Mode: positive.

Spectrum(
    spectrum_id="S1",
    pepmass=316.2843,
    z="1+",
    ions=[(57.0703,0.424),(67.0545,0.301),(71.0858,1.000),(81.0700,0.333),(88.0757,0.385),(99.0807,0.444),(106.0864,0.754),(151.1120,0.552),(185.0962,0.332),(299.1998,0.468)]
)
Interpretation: Ion formula C18H38NO3+; adduct and structure open. Estimated probability 0.98. Retention time: 4.8 min.
Annotated peaks: 151.1120 C10H15O+; 106.0864 C4H12NO2+; 99.0807 C6H11O+; 88.0757 C4H10NO+; 81.0700 C6H9+; 71.0858 C5H11+; 67.0545 C5H7+; 57.0703 C4H9+

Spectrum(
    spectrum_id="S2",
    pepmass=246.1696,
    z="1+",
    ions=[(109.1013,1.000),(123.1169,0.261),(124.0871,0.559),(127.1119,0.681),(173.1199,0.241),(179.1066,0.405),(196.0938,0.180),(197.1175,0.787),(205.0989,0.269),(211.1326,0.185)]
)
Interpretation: Ion formula C12H24NO4+; adduct and structure open. Class: Keto acids and derivatives. Estimated probability 1.00. Retention time: 3.4 min.
Annotated peaks: 211.1326 C12H19O3+ (H2O + NH3 lost); 197.1175 C11H17O3+ (CH7NO lost); 179.1066 C11H15O2+ (CH9NO2 lost); 173.1199 C12H15N+•; 127.1119 C8H15O+; 123.1169 C9H15+; 109.1013 C8H13+

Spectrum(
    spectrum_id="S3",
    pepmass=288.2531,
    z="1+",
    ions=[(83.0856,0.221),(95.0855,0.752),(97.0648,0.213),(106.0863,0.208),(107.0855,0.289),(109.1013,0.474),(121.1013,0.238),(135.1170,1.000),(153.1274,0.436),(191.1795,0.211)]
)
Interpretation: Ion formula C16H34NO3+; adduct and structure open. Estimated probability 0.97. Retention time: 4.9 min.
Annotated peaks: 191.1795 C14H23+ (C2H11NO3 lost); 153.1274 C10H17O+; 135.1170 C10H15+; 121.1013 C9H13+; 109.1013 C8H13+; 107.0855 C8H11+; 97.0648 C6H9O+; 95.0855 C7H11+; 83.0856 C6H11+

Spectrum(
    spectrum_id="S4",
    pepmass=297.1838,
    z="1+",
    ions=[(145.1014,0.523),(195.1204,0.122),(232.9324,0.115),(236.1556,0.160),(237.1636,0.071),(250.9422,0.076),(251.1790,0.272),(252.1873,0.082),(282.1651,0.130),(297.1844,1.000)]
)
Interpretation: Ion formula C20H25O2+; adduct and structure open. Class: Prenol lipids. Estimated probability 1.00. Retention time: 3.9 min.
Annotated peaks: 297.1844 C20H25O2+ (precursor); 252.1873 C19H24+•; 251.1790 C19H23+ (CH2O2 lost); 237.1636 C18H21+ (C2H4O2 lost); 236.1556 C18H20+•; 145.1014 C11H13+

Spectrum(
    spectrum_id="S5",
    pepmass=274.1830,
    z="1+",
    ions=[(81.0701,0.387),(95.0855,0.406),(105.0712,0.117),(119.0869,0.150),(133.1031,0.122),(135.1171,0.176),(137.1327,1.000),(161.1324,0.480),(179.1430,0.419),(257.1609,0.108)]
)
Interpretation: Ion formula C14H28NO2S+; adduct and structure open. Estimated probability 0.96. Retention time: 4.0 min.
Annotated peaks: 179.1430 C12H19O+ (C2H9NOS lost); 161.1324 C12H17+; 137.1327 C10H17+; 135.1171 C10H15+; 95.0855 C7H11+; 81.0701 C6H9+

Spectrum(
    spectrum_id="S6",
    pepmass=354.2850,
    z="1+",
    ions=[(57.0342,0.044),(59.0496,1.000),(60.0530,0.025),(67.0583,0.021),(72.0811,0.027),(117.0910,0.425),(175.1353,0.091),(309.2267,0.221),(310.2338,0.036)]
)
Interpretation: Ion C17H40NO6+, likely [M+NH4]+ of C17H36O6; structure open. Class: Organooxygen compounds. Estimated probability 0.97. Retention time: 2.9 min.
Candidates for C17H36O6 [M+NH4]+, with the chance of each: CCOCC(C)OCC(C)OCC(C)OCC(C)OCC(C)O: 46%; CCOC(C)COC(C)COC(C)COC(C)COC(C)CO: 29%; not listed: 25%
Annotated peaks: 309.2267 C15H33O6+ (C2H7N lost); 117.0910 C6H13O2+; 59.0496 C3H7O+; 57.0342 C3H5O+

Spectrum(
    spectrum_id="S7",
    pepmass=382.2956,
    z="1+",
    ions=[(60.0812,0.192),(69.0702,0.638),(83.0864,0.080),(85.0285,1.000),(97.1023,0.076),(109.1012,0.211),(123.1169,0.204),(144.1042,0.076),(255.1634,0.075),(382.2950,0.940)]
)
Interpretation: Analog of CAR 18:2; mass difference -42.0470, -C3H6. That gives C22H39NO4 ([M+H]+). Probably C3H6 fewer (shorter chain); the site is not known. The link is tentative. Retention time: 4.7 min.
Annotated peaks: 382.2950 C22H40NO4+ (precursor); 123.1169 C9H15+; 109.1012 C8H13+; 97.1023 C7H13+; 85.0285 C4H5O2+; 83.0864 C6H11+; 69.0702 C5H9+; 60.0812 C3H10N+

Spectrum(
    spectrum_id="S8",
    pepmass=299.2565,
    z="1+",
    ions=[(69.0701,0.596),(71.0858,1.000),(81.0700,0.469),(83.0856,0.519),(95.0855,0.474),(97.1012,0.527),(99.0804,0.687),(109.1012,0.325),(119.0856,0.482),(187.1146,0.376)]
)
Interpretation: Tentative composition C18H35O3+. Estimated probability 0.58. Retention time: 5.3 min.
Annotated peaks: 119.0856 C9H11+; 109.1012 C8H13+; 99.0804 C6H11O+; 97.1012 C7H13+; 95.0855 C7H11+; 83.0856 C6H11+; 81.0700 C6H9+; 71.0858 C5H11+; 69.0701 C5H9+

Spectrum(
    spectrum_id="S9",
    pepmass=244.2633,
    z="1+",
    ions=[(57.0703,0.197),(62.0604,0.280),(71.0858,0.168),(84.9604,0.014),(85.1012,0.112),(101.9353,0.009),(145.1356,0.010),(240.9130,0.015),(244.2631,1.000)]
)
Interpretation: Ion C15H34NO+, likely [M+H]+ of C15H33NO; structure open. Estimated probability 0.99. Retention time: 4.4 min.
Candidates for C15H33NO [M+H]+, with the chance of each: 2-(tridecan-2-ylamino)ethanol, CCCCCCCCCCCC(C)NCCO: 16%; not listed: 84%
Annotated peaks: 244.2631 C15H34NO+ (precursor); 85.1012 C6H13+; 71.0858 C5H11+; 62.0604 C2H8NO+; 57.0703 C4H9+

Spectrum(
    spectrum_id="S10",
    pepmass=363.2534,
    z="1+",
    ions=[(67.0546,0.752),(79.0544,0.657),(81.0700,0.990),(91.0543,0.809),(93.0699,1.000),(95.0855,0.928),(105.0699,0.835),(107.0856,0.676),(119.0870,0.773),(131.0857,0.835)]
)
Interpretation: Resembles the [M+H]+ spectrum of 7-hydroxy-1,4a-dimethyl-9-oxo-7-propan-2-yl-2,3,4,4b,5,6,10,10a-octahydrophenanthrene-1-carboxylic acid (CC(C)C1(O)C=C2C(=O)CC3C(C)(C(=O)O)CCCC3(C)C2CC1, m/z 335.2217); the precursor differs by +C2H4. So [M+H]+ of C22H34O4. The formula is firmer than the structure. Retention time: 5.0 min.
Annotated peaks: 131.0857 C10H11+; 107.0856 C8H11+; 105.0699 C8H9+; 95.0855 C7H11+; 93.0699 C7H9+; 91.0543 C7H7+; 81.0700 C6H9+; 79.0544 C6H7+; 67.0546 C5H7+

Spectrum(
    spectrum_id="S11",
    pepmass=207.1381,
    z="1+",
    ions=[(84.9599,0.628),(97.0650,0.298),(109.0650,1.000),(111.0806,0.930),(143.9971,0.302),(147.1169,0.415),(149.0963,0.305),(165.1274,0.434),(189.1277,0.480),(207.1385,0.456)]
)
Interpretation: Ion formula C13H19O2+; adduct and structure open. Estimated probability 1.00. Retention time: 3.8 min.
Candidates for C13H18O2 [M+H]+, with the chance of each: 4-Oxo-b-ionone, CC(=O)C=CC1=C(C)C(=O)CCC1(C)C: 6%; CC1=CCC2(O1)C(C)=CC(=O)CC2(C)C: 4%; 3,5,5-trimethyl-4-[(E)-3-oxobut-1-enyl]cyclohex-3-en-1-one, CC(=O)C=CC1=C(C)CC(=O)CC1(C)C: 4%; not listed: 86%
Annotated peaks: 207.1385 C13H19O2+ (precursor); 189.1277 C13H17O+ (H2O lost); 165.1274 C11H17O+ (C2H2O lost); 149.0963 C10H13O+ (C3H6O lost); 147.1169 C11H15+ (C2H4O2 lost); 111.0806 C7H11O+ (C6H8O lost); 109.0650 C7H9O+ (C6H10O lost); 97.0650 C6H9O+

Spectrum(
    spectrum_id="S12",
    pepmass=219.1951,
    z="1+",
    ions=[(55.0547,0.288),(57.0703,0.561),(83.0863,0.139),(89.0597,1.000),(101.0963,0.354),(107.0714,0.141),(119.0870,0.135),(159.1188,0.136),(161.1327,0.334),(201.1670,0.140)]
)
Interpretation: Ion C12H27O3+, likely [M+H]+ of C12H26O3; structure open. Class: Organooxygen compounds. Estimated probability 0.99. Retention time: 5.0 min.
Candidates for C12H26O3 [M+H]+, with the chance of each: 1-[2-(2-butoxyethoxy)ethoxy]butane, CCCCOCCOCCOCCCC: 48%; not listed: 52%
Annotated peaks: 107.0714 C4H11O3+; 101.0963 C6H13O+; 83.0863 C6H11+; 57.0703 C4H9+; 55.0547 C4H7+

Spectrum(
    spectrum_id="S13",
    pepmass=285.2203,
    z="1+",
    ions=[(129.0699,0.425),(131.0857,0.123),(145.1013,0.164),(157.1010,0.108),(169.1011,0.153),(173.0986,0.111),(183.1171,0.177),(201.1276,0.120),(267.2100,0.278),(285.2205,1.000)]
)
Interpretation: Ion formula C20H29O+; adduct and structure open. Estimated probability 1.00. Retention time: 5.3 min.
Annotated peaks: 285.2205 C20H29O+ (precursor); 267.2100 C20H27+ (H2O lost); 201.1276 C14H17O+ (C6H12 lost); 183.1171 C14H15+; 169.1011 C13H13+; 157.1010 C12H13+; 145.1013 C11H13+; 131.0857 C10H11+; 129.0699 C10H9+

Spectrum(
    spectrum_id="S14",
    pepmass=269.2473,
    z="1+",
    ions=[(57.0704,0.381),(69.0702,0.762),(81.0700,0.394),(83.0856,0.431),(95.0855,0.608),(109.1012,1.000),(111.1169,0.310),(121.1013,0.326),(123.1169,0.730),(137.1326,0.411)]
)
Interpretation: Ion formula C17H33O2+; adduct and structure open. Estimated probability 1.00. Retention time: 5.4 min.
Annotated peaks: 137.1326 C10H17+; 123.1169 C9H15+; 121.1013 C9H13+; 111.1169 C8H15+; 109.1012 C8H13+; 95.0855 C7H11+; 83.0856 C6H11+; 81.0700 C6H9+; 69.0702 C5H9+; 57.0704 C4H9+

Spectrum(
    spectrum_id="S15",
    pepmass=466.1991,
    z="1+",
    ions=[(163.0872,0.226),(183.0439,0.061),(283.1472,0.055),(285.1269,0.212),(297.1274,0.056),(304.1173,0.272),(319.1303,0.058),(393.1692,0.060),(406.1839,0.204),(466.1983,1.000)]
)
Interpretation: Ion C25H28N3O6+, likely [M+H]+ of C25H27N3O6; structure open. Class: Tetrapyrroles and derivatives. Estimated probability 0.93. Retention time: 3.8 min.
Candidates for C25H27N3O6 [M+H]+, with the chance of each: Uroerythrin, C=CC1=C(C)C(=O)N=C1C=c1[nH]c(=Cc2[nH]c(O)c(C)c2CCC(=O)O)c(CCC(=O)O)c1C: 29%; C=CC1=C(C)C(=Cc2[nH]c(C=C3NC(=O)C(C)=C3CCC(=O)O)c(CCC(=O)O)c2C)NC1=O: 25%; not listed: 46%
Annotated peaks: 466.1983 C25H28N3O6+ (precursor); 393.1692 C24H25O5+ (CH3N3O lost); 319.1303 C16H19N2O5+; 304.1173 C16H18NO5+; 297.1274 C22H17O+; 285.1269 C21H17O+; 283.1472 C22H19+; 183.0439 C12H7O2+; 163.0872 C9H11N2O+

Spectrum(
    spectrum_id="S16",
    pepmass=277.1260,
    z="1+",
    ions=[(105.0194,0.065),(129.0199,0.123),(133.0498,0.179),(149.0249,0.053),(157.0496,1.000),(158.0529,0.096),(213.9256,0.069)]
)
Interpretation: Triethyl citrate, CCOC(=O)CC(O)(CC(=O)OCC)C(=O)OCC; C12H20O7, [M+H]+. No standard was run. Class: Carboxylic acids and derivatives. Estimated probability 0.92. Retention time: 3.5 min.
Candidates for C12H20O7 [M+H]+, with the chance of each: Triethyl citrate, CCOC(=O)CC(O)(CC(=O)OCC)C(=O)OCC: 92%; not listed: 8%
Annotated peaks: 157.0496 C7H9O4+; 133.0498 C5H9O4+; 105.0194 C3H5O4+

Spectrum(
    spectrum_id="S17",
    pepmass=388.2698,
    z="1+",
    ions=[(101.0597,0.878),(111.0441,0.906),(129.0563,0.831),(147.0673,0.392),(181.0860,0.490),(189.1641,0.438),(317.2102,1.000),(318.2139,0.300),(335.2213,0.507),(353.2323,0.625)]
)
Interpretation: Ion formula C20H38NO6+; adduct and structure open. Class: Fatty Acyls. Estimated probability 1.00. Retention time: 3.4 min.
Annotated peaks: 353.2323 C20H33O5+ (H2O + NH3 lost); 335.2213 C20H31O4+ (2 H2O + NH3 lost); 317.2102 C20H29O3+ (H9NO3 lost); 189.1641 C14H21+; 181.0860 C10H13O3+; 111.0441 C6H7O2+; 101.0597 C5H9O2+

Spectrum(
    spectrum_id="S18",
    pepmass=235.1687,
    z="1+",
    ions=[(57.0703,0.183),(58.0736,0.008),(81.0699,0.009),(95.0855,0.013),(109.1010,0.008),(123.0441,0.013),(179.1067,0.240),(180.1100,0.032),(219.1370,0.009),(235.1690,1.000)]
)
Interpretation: Ion formula C15H23O2+; adduct and structure open. Estimated probability 1.00. Retention time: 5.3 min.
Annotated peaks: 235.1690 C15H23O2+ (precursor); 179.1067 C11H15O2+ (C4H8 lost); 123.0441 C7H7O2+; 95.0855 C7H11+; 57.0703 C4H9+

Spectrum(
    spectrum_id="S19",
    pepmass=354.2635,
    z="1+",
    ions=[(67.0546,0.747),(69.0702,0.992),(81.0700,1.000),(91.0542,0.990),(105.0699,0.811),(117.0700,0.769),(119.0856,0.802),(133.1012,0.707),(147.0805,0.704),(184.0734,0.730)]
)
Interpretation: Level 3: C20H32O4 | [M+NH4]+ | 14-hydroxy-14-(hydroxymethyl)-5,9-dimethyltetracyclo[11.2.1.0,.0,]hexadecane-5-carboxylic acid or isomer | CC1(C(=O)O)CCCC2(C)C3CCC4CC3(CCC12)CC4(O)CO. Class: Lipids and lipid-like molecules > Prenol lipids. Retention time: 5.1 min.
Annotated peaks: 133.1012 C10H13+; 119.0856 C9H11+; 117.0700 C9H9+; 105.0699 C8H9+; 91.0542 C7H7+; 81.0700 C6H9+; 69.0702 C5H9+; 67.0546 C5H7+

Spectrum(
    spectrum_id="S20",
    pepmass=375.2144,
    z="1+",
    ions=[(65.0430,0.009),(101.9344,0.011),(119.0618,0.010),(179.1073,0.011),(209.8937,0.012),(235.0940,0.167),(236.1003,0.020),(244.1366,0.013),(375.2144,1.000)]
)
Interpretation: Ion formula C20H32NaO5+; adduct and structure open. Estimated probability 0.90. Retention time: 4.8 min.
Annotated peaks: 375.2144 C20H32NaO5+ (precursor); 235.0940 C11H16NaO4+; 179.1073 C11H15O2+

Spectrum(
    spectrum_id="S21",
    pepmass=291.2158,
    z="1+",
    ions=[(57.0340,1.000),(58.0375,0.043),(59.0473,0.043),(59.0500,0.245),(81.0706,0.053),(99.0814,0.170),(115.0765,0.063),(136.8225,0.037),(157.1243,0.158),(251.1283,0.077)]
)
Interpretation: Ion C15H31O5+, likely [M+H]+ of C15H30O5; structure open. Class: Organooxygen compounds. Estimated probability 0.93. Retention time: 3.8 min.
Candidates for C15H30O5 [M+H]+, with the chance of each: C=CCOCC(C)OCC(C)OCC(C)OCC(C)O: 30%; 2-[2-[2-(2-prop-2-enoxypropoxy)propoxy]propoxy]propan-1-ol, C=CCOC(C)COC(C)COC(C)COC(C)CO: 12%; not listed: 58%
Annotated peaks: 115.0765 C6H11O2+; 99.0814 C6H11O+; 81.0706 C6H9+; 59.0500 C3H7O+; 57.0340 C3H5O+

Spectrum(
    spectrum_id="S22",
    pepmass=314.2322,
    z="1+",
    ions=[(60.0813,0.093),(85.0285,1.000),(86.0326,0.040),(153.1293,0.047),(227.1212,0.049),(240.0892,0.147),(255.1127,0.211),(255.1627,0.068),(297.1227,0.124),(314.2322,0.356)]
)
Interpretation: Ion formula C17H32NO4+; adduct and structure open. Class: Fatty Acyls. Estimated probability 0.99. Retention time: 3.7 min.
Annotated peaks: 314.2322 C17H32NO4+ (precursor); 85.0285 C4H5O2+; 60.0813 C3H10N+

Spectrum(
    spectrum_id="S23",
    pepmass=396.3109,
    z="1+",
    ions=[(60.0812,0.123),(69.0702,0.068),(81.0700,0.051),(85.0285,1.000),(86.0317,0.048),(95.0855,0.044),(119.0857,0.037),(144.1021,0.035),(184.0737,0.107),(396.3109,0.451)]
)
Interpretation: Ion formula C23H42NO4+; adduct and structure open. Class: Fatty Acyls. Estimated probability 1.00. Retention time: 5.0 min.
Annotated peaks: 396.3109 C23H42NO4+ (precursor); 184.0737 C9H12O4+•; 95.0855 C7H11+; 85.0285 C4H5O2+; 81.0700 C6H9+; 69.0702 C5H9+; 60.0812 C3H10N+

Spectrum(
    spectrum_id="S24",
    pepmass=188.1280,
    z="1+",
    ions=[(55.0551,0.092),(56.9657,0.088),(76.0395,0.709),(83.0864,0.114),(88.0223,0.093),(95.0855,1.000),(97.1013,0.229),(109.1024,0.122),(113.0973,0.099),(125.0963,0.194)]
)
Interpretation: Ion C9H18NO3+, likely [M+H]+ of C9H17NO3; structure open. Class: Carboxylic acids and derivatives. Estimated probability 0.95. Retention time: 2.8 min.
Candidates for C9H17NO3 [M+H]+, with the chance of each: N-Heptanoylglycine, CCCCCCC(=O)NCC(=O)O: 45%; 4-methylhexanoylglycine, CCC(C)CCC(=O)NCC(=O)O: 14%; CC(C)CCCC(=O)NCC(=O)O (in silico): 4%; not listed: 37%
Annotated peaks: 125.0963 C8H13O+ (CH5NO2 lost); 113.0973 C7H13O+ (C2H5NO2 lost); 97.1013 C7H13+ (C2H5NO3 lost); 95.0855 C7H11+ (C2H7NO3 lost); 83.0864 C6H11+; 76.0395 C2H6NO2+; 55.0551 C4H7+

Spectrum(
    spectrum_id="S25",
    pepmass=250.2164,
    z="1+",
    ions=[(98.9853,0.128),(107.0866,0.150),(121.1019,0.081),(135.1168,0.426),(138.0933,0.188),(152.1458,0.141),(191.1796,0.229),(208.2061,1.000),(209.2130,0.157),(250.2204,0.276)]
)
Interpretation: Ion formula C16H28NO+; adduct and structure open. Estimated probability 0.99. Retention time: 4.8 min.
Annotated peaks: 208.2061 C14H26N+ (C2H2O lost); 191.1796 C14H23+ (C2H5NO lost); 135.1168 C10H15+; 121.1019 C9H13+; 107.0866 C8H11+

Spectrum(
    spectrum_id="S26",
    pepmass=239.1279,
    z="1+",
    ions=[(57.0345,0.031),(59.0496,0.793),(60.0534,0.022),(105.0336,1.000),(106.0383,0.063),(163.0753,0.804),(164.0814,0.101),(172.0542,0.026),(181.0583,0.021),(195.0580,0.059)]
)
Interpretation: Ion C13H19O4+, likely [M+H]+ of C13H18O4; structure open. Class: Benzene and substituted derivatives. Estimated probability 0.98. Retention time: 3.8 min.
Candidates for C13H18O4 [M+H]+, with the chance of each: 1-(1-hydroxypropan-2-yloxy)propan-2-yl benzoate, CC(CO)OCC(C)OC(=O)c1ccccc1: 5%; 3-(3-hydroxypropoxy)propyl benzoate, O=C(OCCCOCCCO)c1ccccc1: 4%; 1-(2-hydroxypropoxy)propan-2-yl benzoate, CC(O)COCC(C)OC(=O)c1ccccc1: 3%; not listed: 88%
Annotated peaks: 163.0753 C10H11O2+ (C3H8O2 lost); 105.0336 C7H5O+; 59.0496 C3H7O+

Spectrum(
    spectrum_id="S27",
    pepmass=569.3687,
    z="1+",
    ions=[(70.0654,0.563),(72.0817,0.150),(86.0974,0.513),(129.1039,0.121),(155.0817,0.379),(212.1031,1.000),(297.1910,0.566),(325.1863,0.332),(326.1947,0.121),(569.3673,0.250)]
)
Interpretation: Ion C27H49N6O7+, likely [M+H]+ of C27H48N6O7; structure open. Class: Polypeptides. Estimated probability 0.97. Retention time: 3.0 min.
Annotated peaks: 569.3673 C27H49N6O7+ (precursor); 325.1863 C15H25N4O4+; 212.1031 C9H14N3O3+; 155.0817 C7H11N2O2+; 86.0974 C5H12N+; 72.0817 C4H10N+; 70.0654 C4H8N+

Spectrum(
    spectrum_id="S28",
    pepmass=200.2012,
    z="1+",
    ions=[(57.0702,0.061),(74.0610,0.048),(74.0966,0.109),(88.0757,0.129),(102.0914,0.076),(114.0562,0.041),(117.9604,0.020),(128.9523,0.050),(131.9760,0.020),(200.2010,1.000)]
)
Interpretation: Ion C12H26NO+, likely [M+H]+ of C12H25NO; structure open. Estimated probability 0.95. Retention time: 5.2 min.
Annotated peaks: 200.2010 C12H26NO+ (precursor); 102.0914 C5H12NO+ (C7H14 lost); 88.0757 C4H10NO+; 74.0966 C4H12N+; 74.0610 C3H8NO+; 57.0702 C4H9+

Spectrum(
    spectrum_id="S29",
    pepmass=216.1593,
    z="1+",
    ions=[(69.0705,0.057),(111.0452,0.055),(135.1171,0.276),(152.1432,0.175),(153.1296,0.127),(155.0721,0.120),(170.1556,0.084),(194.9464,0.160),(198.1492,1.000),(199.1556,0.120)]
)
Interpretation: Ion C11H22NO3+, likely [M+H]+ of C11H21NO3; structure open. Estimated probability 0.84. Retention time: 3.1 min.
Annotated peaks: 198.1492 C11H20NO2+ (H2O lost); 152.1432 C10H18N+ (CH2O2 + H2O lost); 135.1171 C10H15+ (CH7NO3 lost); 111.0452 C6H7O2+; 69.0705 C5H9+

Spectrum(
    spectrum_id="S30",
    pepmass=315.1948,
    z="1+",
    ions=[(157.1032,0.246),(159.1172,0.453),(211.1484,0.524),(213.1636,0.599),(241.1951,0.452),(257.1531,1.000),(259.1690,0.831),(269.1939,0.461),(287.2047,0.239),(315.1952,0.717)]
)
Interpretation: Ion formula C20H27O3+; adduct and structure open. Estimated probability 1.00. Retention time: 4.4 min.
Annotated peaks: 315.1952 C20H27O3+ (precursor); 259.1690 C17H23O2+ (C3H4O lost); 257.1531 C17H21O2+ (C3H6O lost); 241.1951 C18H25+ (C2H2O3 lost); 213.1636 C16H21+; 211.1484 C16H19+; 159.1172 C12H15+

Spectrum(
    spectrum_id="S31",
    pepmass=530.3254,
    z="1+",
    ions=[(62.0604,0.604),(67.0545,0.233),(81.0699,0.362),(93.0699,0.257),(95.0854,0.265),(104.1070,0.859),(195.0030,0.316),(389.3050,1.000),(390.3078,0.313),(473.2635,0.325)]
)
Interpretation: Ion formula C27H49NO7P+; adduct and structure open. Class: Glycerophospholipids. Estimated probability 0.97. Retention time: 5.3 min.
Annotated peaks: 473.2635 C24H42O7P+ (C3H7N lost); 389.3050 C25H41O3+; 104.1070 C5H14NO+; 95.0854 C7H11+; 93.0699 C7H9+; 81.0699 C6H9+; 67.0545 C5H7+; 62.0604 C2H8NO+

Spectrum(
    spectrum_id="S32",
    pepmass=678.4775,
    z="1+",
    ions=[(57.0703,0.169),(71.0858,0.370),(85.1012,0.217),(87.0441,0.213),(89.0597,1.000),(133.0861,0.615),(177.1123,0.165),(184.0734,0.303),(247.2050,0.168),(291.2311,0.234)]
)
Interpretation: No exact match. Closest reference: Nonoxynol-9, CCCCCCCCCc1ccc(OCCOCCOCCOCCOCCOCCOCCOCCOCCO)cc1 ([M+NH4]+ 634.4525), shifted by +44.0262 (+C2H4O). That gives C35H64O11 ([M+NH4]+). The link is tentative. Retention time: 5.4 min.
Annotated peaks: 291.2311 C19H31O2+; 247.2050 C17H27O+; 177.1123 C8H17O4+; 133.0861 C6H13O3+; 89.0597 C4H9O2+; 87.0441 C4H7O2+; 85.1012 C6H13+; 71.0858 C5H11+; 57.0703 C4H9+

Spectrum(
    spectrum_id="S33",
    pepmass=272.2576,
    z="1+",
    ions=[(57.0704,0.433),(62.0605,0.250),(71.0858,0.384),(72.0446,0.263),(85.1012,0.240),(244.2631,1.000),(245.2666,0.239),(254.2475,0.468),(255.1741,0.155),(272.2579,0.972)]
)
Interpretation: Ion formula C16H34NO2+; adduct and structure open. Estimated probability 1.00. Retention time: 5.4 min.
Annotated peaks: 272.2579 C16H34NO2+ (precursor); 254.2475 C16H32NO+ (H2O lost); 244.2631 C15H34NO+ (CO lost); 85.1012 C6H13+; 72.0446 C3H6NO+; 71.0858 C5H11+; 62.0605 C2H8NO+; 57.0704 C4H9+

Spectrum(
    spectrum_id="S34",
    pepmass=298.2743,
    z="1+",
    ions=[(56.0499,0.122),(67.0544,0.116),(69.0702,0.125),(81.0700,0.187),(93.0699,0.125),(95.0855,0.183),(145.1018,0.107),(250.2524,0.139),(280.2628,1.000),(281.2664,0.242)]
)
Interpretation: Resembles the [M+H]+ spectrum of SPB 17:1;O2 (m/z 286.2741); the precursor differs by +C. So [M+H]+ of C18H35NO2. The formula is firmer than the structure. Retention time: 4.7 min.
Annotated peaks: 280.2628 C18H34NO+ (H2O lost); 250.2524 C17H32N+ (CH4O2 lost); 95.0855 C7H11+; 93.0699 C7H9+; 81.0700 C6H9+; 69.0702 C5H9+; 67.0544 C5H7+; 56.0499 C3H6N+

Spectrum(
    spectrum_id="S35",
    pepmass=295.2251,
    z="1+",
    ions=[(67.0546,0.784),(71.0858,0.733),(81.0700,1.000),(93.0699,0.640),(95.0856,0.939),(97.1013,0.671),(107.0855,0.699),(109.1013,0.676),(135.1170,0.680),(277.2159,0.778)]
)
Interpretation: Ion formula C18H31O3+; adduct and structure open. Estimated probability 1.00. Retention time: 5.0 min.
Annotated peaks: 277.2159 C18H29O2+ (H2O lost); 135.1170 C10H15+; 109.1013 C8H13+; 107.0855 C8H11+; 97.1013 C7H13+; 95.0856 C7H11+; 93.0699 C7H9+; 81.0700 C6H9+; 71.0858 C5H11+; 67.0546 C5H7+

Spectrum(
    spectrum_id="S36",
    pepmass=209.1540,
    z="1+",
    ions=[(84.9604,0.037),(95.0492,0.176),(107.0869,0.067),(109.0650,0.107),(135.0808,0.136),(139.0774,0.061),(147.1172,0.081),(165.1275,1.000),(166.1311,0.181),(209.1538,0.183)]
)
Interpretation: Ion formula C13H21O2+; adduct and structure open. Estimated probability 0.99. Retention time: 3.3 min.
Annotated peaks: 209.1538 C13H21O2+ (precursor); 165.1275 C11H17O+ (C2H4O lost); 147.1172 C11H15+ (C2H6O2 lost); 135.0808 C9H11O+ (C4H10O lost); 109.0650 C7H9O+; 95.0492 C6H7O+

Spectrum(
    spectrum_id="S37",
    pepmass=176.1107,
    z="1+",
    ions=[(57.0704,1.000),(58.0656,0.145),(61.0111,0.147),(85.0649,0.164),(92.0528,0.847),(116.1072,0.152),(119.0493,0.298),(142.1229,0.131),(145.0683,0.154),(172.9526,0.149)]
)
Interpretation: Ion C8H18NOS+, likely [M+H]+ of C8H17NOS; structure open. Estimated probability 0.96. Retention time: 3.1 min.
Candidates for C8H17NOS [M+H]+, with the chance of each: N-methyl-N-(2-sulfanylethyl)pentanamide, CCCCC(=O)N(C)CCS: 9%; CCC(C)C(=O)N(C)CCS (in silico): 5%; not listed: 86%
Annotated peaks: 145.0683 C7H13OS+ (CH5N lost); 142.1229 C8H16NO+ (H2S lost); 116.1072 C6H14NO+ (C2H4S lost); 92.0528 C3H10NS+ (C5H8O lost); 85.0649 C5H9O+ (C3H9NS lost); 61.0111 C2H5S+; 58.0656 C3H8N+; 57.0704 C4H9+

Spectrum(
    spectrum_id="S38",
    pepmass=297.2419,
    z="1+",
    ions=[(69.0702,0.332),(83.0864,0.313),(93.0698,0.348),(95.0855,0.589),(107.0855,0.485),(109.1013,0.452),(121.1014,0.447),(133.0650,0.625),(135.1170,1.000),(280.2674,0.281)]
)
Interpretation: Ion C18H33O3+, likely [M+H]+ of C18H32O3; structure open. Estimated probability 0.72. Retention time: 4.8 min.
Annotated peaks: 135.1170 C10H15+; 133.0650 C9H9O+; 121.1014 C9H13+; 109.1013 C8H13+; 107.0855 C8H11+; 95.0855 C7H11+; 93.0698 C7H9+; 83.0864 C6H11+; 69.0702 C5H9+

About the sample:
Sample origin: Mus musculus
Acquired on: Q-Exactive
Preparation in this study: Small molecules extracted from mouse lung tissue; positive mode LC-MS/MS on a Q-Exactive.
Method: positive mode LC-MS/MS, Q-Exactive
Medium: high-fat diet
Setting: In chamber
Time: 6 weeks
Material: lung tissue
Genotype: LDLR knockout
Latitude and longitude as deposited: 32.84 N, 117.26 W
Treatment: intermittent hypoxia/hypercapnia (IHH)
Dataset: Mouse Lung Tissue Extract
MassIVE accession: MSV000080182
